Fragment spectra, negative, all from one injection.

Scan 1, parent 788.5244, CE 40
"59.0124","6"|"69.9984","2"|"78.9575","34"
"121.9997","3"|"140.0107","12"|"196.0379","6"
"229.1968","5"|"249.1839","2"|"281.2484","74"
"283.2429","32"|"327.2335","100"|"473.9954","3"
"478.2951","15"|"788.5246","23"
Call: Lipid: PE 18:1_22:6 (C45H76NO8P, [M-H]-). Double-bond positions are not determined. It comes off at 6.8 min.
Peak formulas, by exact mass: m/z 788.5246 precursor; m/z 478.2951 C30H40NO4-; m/z 327.2335 C22H31O2-; m/z 283.2429 C21H31-; m/z 281.2484 C18H33O2-; m/z 229.1968 C17H25-; m/z 196.0379 C5H11NO5P-; m/z 140.0107 C6H4O4-•

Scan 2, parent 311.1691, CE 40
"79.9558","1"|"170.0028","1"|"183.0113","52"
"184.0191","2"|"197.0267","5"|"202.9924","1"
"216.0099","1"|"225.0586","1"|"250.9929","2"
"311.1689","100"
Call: C17H27O3S-; most likely C17H28O3S as [M-H]-. No structure assigned. Class: Benzene and substituted derivatives. It comes off at 5.8 min.
Candidates for C17H28O3S [M-H]-, with the chance of each: 0.13 4-undecan-3-ylbenzenesulfonic acid, CCCCCCCCC(CC)c1ccc(S(=O)(=O)O)cc1; 0.11 4-undecan-6-ylbenzenesulfonic acid, CCCCCC(CCCCC)c1ccc(S(=O)(=O)O)cc1; 0.07 C11-LAS, CCCCCCC(CCCC)c1ccc(S(=O)(=O)O)cc1; 0.07 4-undecan-2-ylbenzenesulfonic acid, CCCCCCCCCC(C)c1ccc(S(=O)(=O)O)cc1; 0.62 other
Peak formulas, by exact mass: m/z 311.1689 precursor; m/z 197.0267 C9H9O3S-; m/z 183.0113 C8H7O3S-

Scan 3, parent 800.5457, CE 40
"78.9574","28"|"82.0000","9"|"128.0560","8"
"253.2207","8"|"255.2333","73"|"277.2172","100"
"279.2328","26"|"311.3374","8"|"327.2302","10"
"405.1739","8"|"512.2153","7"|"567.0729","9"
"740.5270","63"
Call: Fragments are those of a phosphatidylcholine. Mass fits PC 16:0_18:3, C42H78NO8P, as [M+HCOO]-. It comes off at 5.7 min.
Peak formulas, by exact mass: m/z 327.2302 C15H36O5P-; m/z 279.2328 C18H31O2-; m/z 277.2172 C18H29O2-; m/z 255.2333 C16H31O2-

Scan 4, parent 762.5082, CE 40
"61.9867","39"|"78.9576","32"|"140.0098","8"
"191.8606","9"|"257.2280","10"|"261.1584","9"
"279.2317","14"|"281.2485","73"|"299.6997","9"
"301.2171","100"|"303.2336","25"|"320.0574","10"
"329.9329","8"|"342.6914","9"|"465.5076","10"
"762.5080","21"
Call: Ion formula C43H73NO8P-; adduct and structure open. Class: Glycerophospholipids. It comes off at 5.8 min.
Peak formulas, by exact mass: m/z 762.5080 precursor; m/z 303.2336 C20H31O2-; m/z 301.2171 C20H29O2-; m/z 281.2485 C18H33O2-; m/z 257.2280 C19H29-

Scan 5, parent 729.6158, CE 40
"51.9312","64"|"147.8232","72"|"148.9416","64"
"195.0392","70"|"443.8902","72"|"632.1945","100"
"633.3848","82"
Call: Unassigned. It comes off at 6.1 min.

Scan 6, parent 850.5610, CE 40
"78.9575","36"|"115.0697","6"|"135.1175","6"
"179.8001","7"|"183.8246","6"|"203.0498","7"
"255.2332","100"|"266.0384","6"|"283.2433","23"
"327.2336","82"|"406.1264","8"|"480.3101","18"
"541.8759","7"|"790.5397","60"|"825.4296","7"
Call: phosphatidylcholine; PC 16:0_22:6; C46H80NO8P; [M+HCOO]-. Chain lengths come from the fragments; sn-positions and double-bond positions are open. It comes off at 6.5 min.
Peak formulas, by exact mass: m/z 790.5397 C45H77NO8P-; m/z 480.3101 C23H47NO7P-; m/z 406.1264 C16H25NO9P-; m/z 327.2336 C22H31O2-; m/z 283.2433 C21H31-; m/z 255.2332 C16H31O2-; m/z 135.1175 C10H15-

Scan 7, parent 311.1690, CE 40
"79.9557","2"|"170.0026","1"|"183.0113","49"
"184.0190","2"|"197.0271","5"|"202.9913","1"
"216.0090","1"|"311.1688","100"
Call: C17H27O3S-; most likely C17H28O3S as [M-H]-. No structure assigned. Class: Benzene and substituted derivatives. It comes off at 6.8 min.
Candidates for C17H28O3S [M-H]-, with the chance of each: 0.13 4-undecan-3-ylbenzenesulfonic acid, CCCCCCCCC(CC)c1ccc(S(=O)(=O)O)cc1; 0.11 4-undecan-6-ylbenzenesulfonic acid, CCCCCC(CCCCC)c1ccc(S(=O)(=O)O)cc1; 0.07 C11-LAS, CCCCCCC(CCCC)c1ccc(S(=O)(=O)O)cc1; 0.07 4-undecan-2-ylbenzenesulfonic acid, CCCCCCCCCC(C)c1ccc(S(=O)(=O)O)cc1; 0.62 other
Peak formulas, by exact mass: m/z 311.1688 precursor; m/z 197.0271 C9H9O3S-; m/z 183.0113 C8H7O3S-

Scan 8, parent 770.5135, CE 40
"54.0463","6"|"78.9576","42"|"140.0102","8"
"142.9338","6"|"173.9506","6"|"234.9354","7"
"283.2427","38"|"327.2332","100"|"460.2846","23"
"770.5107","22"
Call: C45H73NO7P-; most likely C45H74NO7P as [M-H]-. No structure assigned. Class: Glycerophospholipids. It comes off at 6.1 min.
Peak formulas, by exact mass: m/z 770.5107 precursor; m/z 460.2846 C30H38NO3-; m/z 327.2332 C22H31O2-; m/z 283.2427 C21H31-

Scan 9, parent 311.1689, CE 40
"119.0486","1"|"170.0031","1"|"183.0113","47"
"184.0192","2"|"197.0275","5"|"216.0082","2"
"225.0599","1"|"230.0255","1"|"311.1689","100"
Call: C17H27O3S-; most likely C17H28O3S as [M-H]-. No structure assigned. Class: Benzene and substituted derivatives. It comes off at 6.3 min.
Candidates for C17H28O3S [M-H]-, with the chance of each: 0.13 4-undecan-3-ylbenzenesulfonic acid, CCCCCCCCC(CC)c1ccc(S(=O)(=O)O)cc1; 0.11 4-undecan-6-ylbenzenesulfonic acid, CCCCCC(CCCCC)c1ccc(S(=O)(=O)O)cc1; 0.07 C11-LAS, CCCCCCC(CCCC)c1ccc(S(=O)(=O)O)cc1; 0.07 4-undecan-2-ylbenzenesulfonic acid, CCCCCCCCCC(C)c1ccc(S(=O)(=O)O)cc1; 0.62 other
Peak formulas, by exact mass: m/z 311.1689 precursor; m/z 197.0275 C9H9O3S-; m/z 183.0113 C8H7O3S-

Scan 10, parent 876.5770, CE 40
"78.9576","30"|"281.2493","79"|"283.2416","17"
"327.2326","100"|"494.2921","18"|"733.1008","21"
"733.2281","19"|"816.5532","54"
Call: Fragments are those of a phosphatidylcholine. Mass fits PC 18:1_22:6, C48H82NO8P, as [M+HCOO]-. It comes off at 6.5 min.
Peak formulas, by exact mass: m/z 816.5532 C47H79NO8P-; m/z 494.2921 C30H40NO5-; m/z 327.2326 C22H31O2-; m/z 281.2493 C18H33O2-

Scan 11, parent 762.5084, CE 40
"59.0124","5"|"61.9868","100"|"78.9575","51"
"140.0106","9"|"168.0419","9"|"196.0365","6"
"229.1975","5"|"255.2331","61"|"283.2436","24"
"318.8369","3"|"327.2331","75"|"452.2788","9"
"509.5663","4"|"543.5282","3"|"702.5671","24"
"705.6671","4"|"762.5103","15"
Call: PE 16:0_22:6, C43H74NO8P, [M-H]-; phosphatidylethanolamine by its class-specific fragments. It comes off at 6.7 min.
Peak formulas, by exact mass: m/z 762.5103 precursor; m/z 452.2788 C21H43NO7P-; m/z 327.2331 C22H31O2-; m/z 283.2436 C21H31-; m/z 255.2331 C16H31O2-

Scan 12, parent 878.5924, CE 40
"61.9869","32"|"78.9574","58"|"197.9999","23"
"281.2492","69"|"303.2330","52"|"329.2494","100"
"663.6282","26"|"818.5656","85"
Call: PC 18:1_22:5, C48H84NO8P, [M+HCOO]-; phosphatidylcholine by its class-specific fragments. It comes off at 6.7 min.
Peak formulas, by exact mass: m/z 329.2494 C22H33O2-; m/z 303.2330 C20H31O2-; m/z 281.2492 C18H33O2-

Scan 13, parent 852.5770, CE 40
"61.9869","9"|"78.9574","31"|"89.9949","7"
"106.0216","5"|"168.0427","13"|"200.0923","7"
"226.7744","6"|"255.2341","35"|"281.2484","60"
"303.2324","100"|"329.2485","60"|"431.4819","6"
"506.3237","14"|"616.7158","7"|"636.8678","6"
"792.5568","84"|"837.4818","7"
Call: phosphatidylcholine; PC 38:5; C46H82NO8P; [M+HCOO]-. It comes off at 6.8 min.
Peak formulas, by exact mass: m/z 792.5568 C45H79NO8P-; m/z 506.3237 C25H49NO7P-; m/z 329.2485 C22H33O2-; m/z 303.2324 C20H31O2-; m/z 281.2484 C18H33O2-; m/z 200.0923 C9H14NO4-; m/z 168.0427 C4H11NO4P-

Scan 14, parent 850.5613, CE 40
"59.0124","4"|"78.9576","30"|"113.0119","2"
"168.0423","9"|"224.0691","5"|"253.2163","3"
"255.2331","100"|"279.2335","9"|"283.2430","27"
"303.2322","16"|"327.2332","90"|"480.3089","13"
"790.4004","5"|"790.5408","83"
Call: Head-group and chain ions give phosphatidylcholine: PC 16:0_22:6, C46H80NO8P, [M+HCOO]-. It comes off at 5.7 min.
Peak formulas, by exact mass: m/z 790.5408 C45H77NO8P-; m/z 480.3089 C23H47NO7P-; m/z 327.2332 C22H31O2-; m/z 303.2322 C20H31O2-; m/z 283.2430 C21H31-; m/z 279.2335 C18H31O2-; m/z 255.2331 C16H31O2-; m/z 224.0691 C7H15NO5P-; m/z 168.0423 C4H11NO4P-

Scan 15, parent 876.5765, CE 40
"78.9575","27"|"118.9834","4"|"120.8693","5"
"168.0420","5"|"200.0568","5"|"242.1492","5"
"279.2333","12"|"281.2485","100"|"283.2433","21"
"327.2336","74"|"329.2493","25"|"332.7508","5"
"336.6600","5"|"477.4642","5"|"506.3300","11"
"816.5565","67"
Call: [M+HCOO]- of PC 18:1_22:6, C48H82NO8P (rule-based lipid annotation). It comes off at 5.9 min.
Peak formulas, by exact mass: m/z 816.5565 C47H79NO8P-; m/z 329.2493 C22H33O2-; m/z 327.2336 C22H31O2-; m/z 283.2433 C21H31-; m/z 281.2485 C18H33O2-; m/z 279.2333 C18H31O2-; m/z 200.0568 C8H10NO5-

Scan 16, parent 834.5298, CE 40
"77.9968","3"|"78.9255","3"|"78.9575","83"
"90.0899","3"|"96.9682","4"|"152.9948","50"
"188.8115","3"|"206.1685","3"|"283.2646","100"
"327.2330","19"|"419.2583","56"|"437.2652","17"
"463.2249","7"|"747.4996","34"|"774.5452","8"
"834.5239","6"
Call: phosphatidylserine; PS 18:0_22:6; C46H78NO10P; [M-H]-. It comes off at 6.5 min.
Peak formulas, by exact mass: m/z 834.5239 precursor; m/z 463.2249 C25H36O6P-; m/z 419.2583 C28H35O3-; m/z 327.2330 C22H31O2-; m/z 283.2646 C18H35O2-; m/z 152.9948 C3H6O5P-

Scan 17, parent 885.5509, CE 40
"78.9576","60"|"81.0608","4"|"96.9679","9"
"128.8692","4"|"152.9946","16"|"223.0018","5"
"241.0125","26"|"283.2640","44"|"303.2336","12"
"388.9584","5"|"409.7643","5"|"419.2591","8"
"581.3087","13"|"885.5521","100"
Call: [M-H]- of PI 18:0_20:4, C47H83O13P (rule-based lipid annotation). Chain lengths come from the fragments; sn-positions and double-bond positions are open. It comes off at 6.2 min.
Peak formulas, by exact mass: m/z 885.5521 precursor; m/z 581.3087 C27H50O11P-; m/z 419.2591 C28H35O3-; m/z 303.2336 C20H31O2-; m/z 283.2640 C18H35O2-; m/z 241.0125 C6H10O8P-; m/z 223.0018 C6H8O7P-

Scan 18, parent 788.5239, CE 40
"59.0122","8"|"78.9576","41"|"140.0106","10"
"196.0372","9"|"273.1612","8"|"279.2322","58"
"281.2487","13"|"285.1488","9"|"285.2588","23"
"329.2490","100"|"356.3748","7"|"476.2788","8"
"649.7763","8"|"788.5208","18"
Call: Head-group and chain ions give phosphatidylethanolamine: PE 18:2_22:5, C45H76NO8P, [M-H]-. It comes off at 6.3 min.
Peak formulas, by exact mass: m/z 788.5208 precursor; m/z 476.2788 C23H43NO7P-; m/z 329.2490 C22H33O2-; m/z 285.2588 C21H33-; m/z 285.1488 C18H21O3-; m/z 281.2487 C18H33O2-; m/z 279.2322 C18H31O2-; m/z 196.0372 C5H11NO5P-

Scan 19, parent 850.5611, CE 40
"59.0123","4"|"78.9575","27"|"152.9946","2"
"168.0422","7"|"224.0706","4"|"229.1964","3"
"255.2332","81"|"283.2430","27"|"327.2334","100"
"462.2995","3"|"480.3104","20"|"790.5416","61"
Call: Head-group and chain ions give phosphatidylcholine: PC 16:0_22:6, C46H80NO8P, [M+HCOO]-. It comes off at 6.2 min.
Peak formulas, by exact mass: m/z 327.2334 C22H31O2-; m/z 283.2430 C21H31-; m/z 255.2332 C16H31O2-; m/z 224.0706 C14H10NO2-; m/z 168.0422 C4H11NO4P-

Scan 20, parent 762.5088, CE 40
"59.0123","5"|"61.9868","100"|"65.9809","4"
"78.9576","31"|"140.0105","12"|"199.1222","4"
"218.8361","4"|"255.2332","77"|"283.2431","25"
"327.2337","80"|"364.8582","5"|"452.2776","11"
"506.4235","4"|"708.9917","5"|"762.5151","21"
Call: Lipid: PE 16:0_22:6 (C43H74NO8P, [M-H]-). It comes off at 6.2 min.
Peak formulas, by exact mass: m/z 762.5151 precursor; m/z 452.2776 C21H43NO7P-; m/z 327.2337 C22H31O2-; m/z 283.2431 C21H31-; m/z 255.2332 C16H31O2-; m/z 140.0105 C6H4O4-•

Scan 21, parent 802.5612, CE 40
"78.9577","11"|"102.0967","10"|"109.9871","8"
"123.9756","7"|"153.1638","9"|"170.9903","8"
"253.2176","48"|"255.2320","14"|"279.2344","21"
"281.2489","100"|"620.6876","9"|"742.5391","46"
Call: Lipid: PC 16:1_18:1 (C42H80NO8P, [M+HCOO]-). It comes off at 6.4 min.
Peak formulas, by exact mass: m/z 742.5391 C41H77NO8P-; m/z 281.2489 C18H33O2-; m/z 255.2320 C16H31O2-; m/z 253.2176 C16H29O2-; m/z 153.1638 C11H21-

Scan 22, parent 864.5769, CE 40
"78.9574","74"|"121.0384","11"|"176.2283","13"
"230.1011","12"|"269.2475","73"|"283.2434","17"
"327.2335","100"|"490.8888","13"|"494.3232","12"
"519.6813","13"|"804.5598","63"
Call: Best ion formula, uncertain: C48H83NO10P-. It comes off at 6.5 min.
Peak formulas, by exact mass: m/z 494.3232 C28H46O7-•; m/z 327.2335 C22H31O2-; m/z 283.2434 C21H31-; m/z 269.2475 C17H33O2-

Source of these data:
Organism: Mus musculus
Instrument: Thermo Q Exactive Plus Orbitrap
Material: heart
Time: 8 weeks post-surgery
Treatment: sham surgery (control)
Method: negative ion mode, reversed phase C18
Genotype: Fgf21 floxed control (wild type)
Sample: chromatography: Reversed phase; ACQUITY UPLC CSH C18 (100 x 2.1mm,1.7um)
Study: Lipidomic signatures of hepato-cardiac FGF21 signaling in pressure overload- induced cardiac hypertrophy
